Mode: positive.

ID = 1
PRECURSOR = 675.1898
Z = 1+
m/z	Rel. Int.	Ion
256.1346	4
417.1528	4	C20H26NaO8+
472.1347	5	C22H25NaO10+•
477.1752	4
521.1635	5	C23H30NaO12+
527.1890	19	C26H32NaO10+
553.1684	12	C27H30NaO11+
571.1792	25	C27H32NaO12+
589.1882	7	C27H34NaO13+ (loss of C3H2O3)
613.1893	5	C29H34NaO13+ (loss of CH2O3)
631.1998	26	C29H36NaO14+ (loss of CO2)
643.2384	3
657.1672	3
675.1891	100	precursor
Annotation: Likely formula C30H36O16 ([M+Na]+, ion C30H36NaO16+). Estimated probability 0.94. Retention time: 5.6 min.

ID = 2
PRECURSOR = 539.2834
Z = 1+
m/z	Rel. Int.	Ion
359.2198	10	C20H32NaO4+
377.2301	100	C20H34NaO5+
539.2832	54	precursor
Annotation: The ion is C26H44NaO10+. Estimated probability 0.99. Retention time: 5.6 min.

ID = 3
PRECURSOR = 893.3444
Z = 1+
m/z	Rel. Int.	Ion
166.0865	38	C9H12NO2+
204.0656	24	C11H10NO3+
325.1185	22	C18H17N2O4+
337.1184	60	C19H17N2O4+
357.1449	15	C19H21N2O5+
448.1869	41	C25H26N3O5+
449.1948	18
450.2022	15	C25H28N3O5+
460.1870	40	C26H26N3O5+
474.2034	15	C27H28N3O5+
490.1977	57	C27H28N3O6+
595.2541	15
613.2659	100
738.2485	16	C36H40N3O14+
Annotation: Likely formula C44H52N4O16 ([M+H]+, ion C44H53N4O16+). Estimated probability 0.97. Retention time: 5.7 min.
Structure candidates for C44H52N4O16 [M+H]+, most likely first: C=CC1=C(C)C(Cc2[nH]c(C3c4[nH]c(Cc5[nH]c(C=O)c(C)c5CCOC5OC(COC(=O)CC(=O)O)C(O)C(O)C5O)c(C)c4C(=O)C3C(=O)OC)c(CCC(=O)O)c2C)NC1=O (in silico) 0.17; none of these 0.83

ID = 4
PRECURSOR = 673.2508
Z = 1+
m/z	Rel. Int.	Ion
180.0657	4
240.1024	6	C15H14NO2+
257.1286	10	C15H17N2O2+
270.1007	5
283.1077	14	C16H15N2O3+
301.1185	21	C16H17N2O4+
323.1027	5	C18H15N2O4+
339.0977	69	C18H15N2O5+
349.0823	6	C19H13N2O5+
367.0926	69	C19H15N2O6+
385.1031	100	C19H17N2O7+
436.1893	4
623.2135	22	C34H31N4O8+ (loss of CH6O2)
655.2369	4
Annotation: Likely formula C35H36N4O10 ([M+H]+, ion C35H37N4O10+). Class: Tetrapyrroles and derivatives. Estimated probability 0.94. Retention time: 5.7 min.

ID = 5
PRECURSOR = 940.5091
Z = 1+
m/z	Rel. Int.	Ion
71.0498	43	C4H7O+
85.0290	100	C4H5O2+
95.0860	23	C7H11+
109.1015	26	C8H13+
111.0443	23	C6H7O2+
121.1014	19	C9H13+
129.0548	72	C6H9O3+
147.0653	32	C6H11O4+
149.1326	20	C11H17+
161.1326	18	C12H17+
215.1795	19	C16H23+
239.0914	22	C12H15O5+
271.2422	42	C20H31+
293.1230	24	C12H21O8+
Annotation: [M+NH4]+ of C44H74O20: Hexsose-deoxyHexose + Hexsose-deoxyHexose + C20H32, C=CC(C)(CCC=C(C)CCC=C(C)CCC=C(C)COC1OC(COC2OC(C)C(O)C(O)C2O)C(O)C(O)C1O)OC1OC(CO)C(OC2OC(C)C(O)C(O)C2O)C(O)C1O, or an isomer much like it. Class: Prenol lipids. Estimated probability 0.96. Retention time: 5.8 min.

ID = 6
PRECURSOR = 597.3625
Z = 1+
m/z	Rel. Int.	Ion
71.0499	51	C4H7O+
81.0705	20	C6H9+
85.0290	100	C4H5O2+
95.0861	23	C7H11+
109.1016	33	C8H13+
119.0858	18	C9H11+
121.1015	28	C9H13+
129.0549	48	C6H9O3+
149.1327	22	C11H17+
161.1326	21	C12H17+
163.1482	20	C12H19+
201.1640	18	C15H21+
215.1796	17	C16H23+
271.2422	49	C20H31+
Annotation: The ion is C32H53O10+. Class: Prenol lipids. Estimated probability 1.00. Retention time: 5.8 min.

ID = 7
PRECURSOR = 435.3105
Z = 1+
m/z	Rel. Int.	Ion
71.0499	66	C4H7O+
81.0705	48	C6H9+
85.0290	100	C4H5O2+
95.0861	52	C7H11+
109.1016	64	C8H13+
119.0859	38	C9H11+
121.1015	50	C9H13+
129.0549	46	C6H9O3+
149.1328	46	C11H17+
159.1170	40	C12H15+
161.1326	38	C12H17+
399.2896	47	C26H39O3+ (loss of 2 H2O)
417.2999	65	C26H41O4+ (loss of H2O)
435.3108	62	precursor
Annotation: The ion is C26H43O5+. Estimated probability 0.98. Retention time: 5.8 min.

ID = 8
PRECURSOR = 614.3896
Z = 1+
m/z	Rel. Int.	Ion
71.0499	55	C4H7O+
81.0705	23	C6H9+
85.0290	100	C4H5O2+
95.0860	22	C7H11+
107.0860	16	C8H11+
109.1016	24	C8H13+
119.0859	17	C9H11+
121.1016	19	C9H13+
129.0549	71	C6H9O3+
147.0652	23	C6H11O4+
149.1326	17	C11H17+
161.1328	13	C12H17+
215.1796	13	C16H23+
271.2425	23	C20H31+
Annotation: Likely formula C32H52O10 ([M+NH4]+, ion C32H56NO10+). Class: Prenol lipids. Estimated probability 1.00. Retention time: 5.8 min.

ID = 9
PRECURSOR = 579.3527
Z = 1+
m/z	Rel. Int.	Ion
71.0499	34	C4H7O+
81.0705	23	C6H9+
85.0290	100	C4H5O2+
95.0860	29	C7H11+
109.1016	36	C8H13+
121.1015	26	C9H13+
129.0550	29	C6H9O3+
147.1168	21	C11H15+
159.1168	19	C12H15+
271.2417	19	C20H31+
381.2793	18	C26H37O2+
399.2901	30	C26H39O3+
417.3010	33	C26H41O4+
579.3546	19	precursor
Annotation: The ion is C32H51O9+. Estimated probability 0.98. Retention time: 5.8 min.

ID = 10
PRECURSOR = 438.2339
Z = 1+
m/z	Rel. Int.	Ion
71.0862	22	C5H11+
85.0290	9	C4H5O2+
87.0082	2
97.0289	4	C5H5O2+
99.0809	100	C6H11O+
105.0186	9	C3H5O4+
109.0288	2
127.0392	12	C6H7O3+
129.1276	20	C8H17O+
145.0496	6	C6H9O4+
155.1436	3
159.0287	3
173.1537	77	C10H21O2+
231.0493	3
Annotation: Likely formula C19H32O10 ([M+NH4]+, ion C19H36NO10+). Estimated probability 0.98. Retention time: 5.8 min.

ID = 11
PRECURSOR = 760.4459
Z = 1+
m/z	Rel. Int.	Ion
71.0498	49	C4H7O+
81.0705	15	C6H9+
83.0497	13	C5H7O+
85.0290	100	C4H5O2+
95.0860	16	C7H11+
109.1015	16	C8H13+
111.0444	22	C6H7O2+
121.1014	14	C9H13+
129.0548	68	C6H9O3+
147.0653	28	C6H11O4+
149.1326	11	C11H17+
239.0914	22	C12H15O5+
271.2422	18	C20H31+
275.1125	12	C12H19O7+
Annotation: Likely formula C38H62O14 ([M+NH4]+, ion C38H66NO14+). Class: Prenol lipids. Estimated probability 1.00. Retention time: 5.9 min.

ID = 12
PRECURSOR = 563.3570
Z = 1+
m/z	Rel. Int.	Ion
71.0498	57	C4H7O+
81.0705	11	C6H9+
85.0290	100	C4H5O2+
95.0860	15	C7H11+
107.0858	11	C8H11+
109.1015	19	C8H13+
119.0858	10	C9H11+
121.1014	13	C9H13+
129.0548	46	C6H9O3+
135.1170	11	C10H15+
149.1328	11	C11H17+
159.1169	12	C12H15+
417.3002	18	C26H41O4+
563.3558	15	precursor
Annotation: The ion is C32H51O8+. Estimated probability 0.97. Retention time: 5.9 min.

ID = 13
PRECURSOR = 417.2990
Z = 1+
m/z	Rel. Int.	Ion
71.0499	35	C4H7O+
81.0705	23	C6H9+
85.0290	46	C4H5O2+
95.0861	28	C7H11+
109.1016	38	C8H13+
119.0859	23	C9H11+
129.0549	24	C6H9O3+
149.1327	24	C11H17+
159.1169	22	C12H15+
161.1325	21	C12H17+
257.2265	29	C19H29+
269.2264	43	C20H29+
399.2896	34	C26H39O3+ (loss of H2O)
417.3001	100	precursor
Annotation: The ion is C26H41O4+. Estimated probability 0.99. Co-elutes with scan 12, which gives this ion as a fragment: possibly formed in the source. Retention time: 5.9 min.

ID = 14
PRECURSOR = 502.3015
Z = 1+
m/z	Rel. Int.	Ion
123.1169	27	C9H15+
134.0451	36	C4H8NO4+
149.1328	18	C11H17+
151.1117	19	C10H15O+
193.1223	31	C12H17O2+
201.1641	31	C15H21+
302.1611	20	C14H24NO6+
305.2477	100	C20H33O2+
315.2320	52
323.2582	98	C20H35O3+
333.2427	71	C21H33O3+
402.2625	22
420.2742	38	C24H38NO5+ (loss of CH6O4)
466.2785	26
Annotation: Likely formula C25H43NO9 ([M+H]+, ion C25H44NO9+). Estimated probability 0.84. Retention time: 5.9 min.

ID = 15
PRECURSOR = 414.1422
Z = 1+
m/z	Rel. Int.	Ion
157.0757	3	C10H9N2+
181.0737	20	C10H10N2Na+
199.0843	4	C10H12N2NaO+
207.0532	8	C11H8N2NaO+
211.0843	10	C11H12N2NaO+
212.0682	11	C11H11NNaO2+
225.0427	2
225.0637	22	C11H10N2NaO2+
230.0789	36	C11H13NNaO3+
244.0183	1
300.2181	2
370.1527	12	C21H21N3NaO2+ (loss of CO2)
396.1298	3
414.1427	100	precursor
Annotation: Likely formula C22H21N3O4 ([M+Na]+, ion C22H21N3NaO4+). Class: Carboxylic acids and derivatives. Estimated probability 0.95. Retention time: 6.0 min.
Structure candidates for C22H21N3O4 [M+Na]+, most likely first: CC(=O)NC(Cc1ccccc1)C(=O)NC(=Cc1c[nH]c2ccccc12)C(=O)O (in silico) 0.10; none of these 0.90

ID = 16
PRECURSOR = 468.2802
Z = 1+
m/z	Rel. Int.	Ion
61.0293	10	C2H5O2+
69.0342	16	C4H5O+
73.0291	64	C3H5O2+
83.0861	12	C6H11+
85.0290	93	C4H5O2+
97.0289	64	C5H5O2+
115.0393	49	C5H7O3+
127.0392	53	C6H7O3+
133.0497	72	C5H9O4+
145.0497	100	C6H9O4+
163.0602	26	C6H11O5+
223.0605	10	C11H11O5+
241.0707	14	C11H13O6+
259.0815	13
Annotation: Likely formula C21H38O10 ([M+NH4]+, ion C21H42NO10+). Estimated probability 1.00. Retention time: 6.0 min.

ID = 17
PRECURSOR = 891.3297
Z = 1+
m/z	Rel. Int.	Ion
166.0866	18	C9H12NO2+
204.0657	29	C11H10NO3+
269.1290	9	C16H17N2O2+
287.1393	11	C16H19N2O3+
325.1190	19	C18H17N2O4+
357.1440	21	C19H21N2O5+
446.1713	21	C25H24N3O5+
458.1709	67	C26H24N3O5+
490.1982	11	C27H28N3O6+
573.1736	16	C27H29N2O12+
593.2390	14
611.2499	100
643.2767	9
859.3004	18
Annotation: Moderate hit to Ep-PxB-4, C=CC1=C(C)C(=Cc2[nH]c(C3c4[nH]c(Cc5[nH]c(C=O)c(C)c5CCOC5OC(COC(=O)CC(=O)O)C(O)C(O)C5O)c(C)c4C(=O)C3C(=O)OC)c(CCC(=O)O)c2C)NC1=O; C44H50N4O16 as [M+H]+. The formula is firmer than the structure. Retention time: 6.0 min.

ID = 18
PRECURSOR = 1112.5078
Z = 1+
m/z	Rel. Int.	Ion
85.0290	100	C4H5O2+
95.0860	23	C7H11+
109.1015	29	C8H13+
111.0444	37	C6H7O2+
121.1014	27	C9H13+
127.0392	77	C6H7O3+
129.0548	68	C6H9O3+
147.0653	26	C6H11O4+
149.1327	23	C11H17+
215.1793	26	C16H23+
231.0501	27	C9H11O7+
239.0913	25	C12H15O5+
271.2421	46	C20H31+
293.1234	25	C12H21O8+
Annotation: Level 3: related to the [M+NH4]+ ion of Nicotianoside IV, C=CC(C)(CCC=C(C)CCC=C(C)CCC=C(C)COC1C(C)OC(OC2C(CO)OC(O)C(O)C2O)C(O)C1O)OC1C(C)OC(OC2C(CO)OC(O)C(OC(=O)CC(=O)O)C2O)C(O)C1O, with +C3H2O3 (+86.0004 Da). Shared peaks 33, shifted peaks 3. Ion C50H82NO26+, neutral C50H78O26. The formula is firmer than the structure. Retention time: 6.0 min.

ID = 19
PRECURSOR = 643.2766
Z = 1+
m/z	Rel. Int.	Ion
166.0865	16	C9H12NO2+
204.0657	12	C11H10NO3+
269.1288	9	C16H17N2O2+
287.1394	9	C16H19N2O3+
325.1187	15	C18H17N2O4+
337.1187	14	C19H17N2O4+
355.1295	10	C19H19N2O5+
357.1448	16	C19H21N2O5+
446.1706	10	C25H24N3O5+
458.1713	30	C26H24N3O5+
490.1978	10	C27H28N3O6+
520.2086	100	C28H30N3O7+
522.2244	42	C28H32N3O7+
611.2507	23	C34H35N4O7+ (loss of CH4O)
Annotation: Likely formula C35H38N4O8 ([M+H]+, ion C35H39N4O8+). Class: Tetrapyrroles and derivatives. Estimated probability 0.98. Retention time: 6.1 min.
Structure candidates for C35H38N4O8 [M+H]+, most likely first: Ep-PxB-6, C=CC1=C(C)C(=Cc2[nH]c(C3c4[nH]c(Cc5[nH]c(C=O)c(C)c5CCO)c(C)c4C(=O)C3C(=O)OC)c(CCC(=O)O)c2C)NC1=O 0.20; none of these 0.80

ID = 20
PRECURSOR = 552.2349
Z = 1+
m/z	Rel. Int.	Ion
166.0865	5	C9H12NO2+
269.2109	2
335.1027	4	C19H15N2O4+
339.1342	11	C19H19N2O4+
354.1214	6
355.1292	20	C19H19N2O5+
367.1292	50	C20H19N2O5+
460.1859	2
488.1823	13	C27H26N3O6+ (loss of C2H8O2)
492.2136	12	C27H30N3O6+ (loss of C2H4O2)
520.2086	100	C28H30N3O7+ (loss of CH4O)
552.2348	6	precursor
Annotation: Likely formula C29H33N3O8 ([M+H]+, ion C29H34N3O8+). Class: Tetrapyrroles and derivatives. Estimated probability 0.91. Retention time: 6.1 min.

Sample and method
Organism listed for the study: Viridiplantae
Instrument: Orbitrap Fusion
Setting: botanical garden, adult live plants
Data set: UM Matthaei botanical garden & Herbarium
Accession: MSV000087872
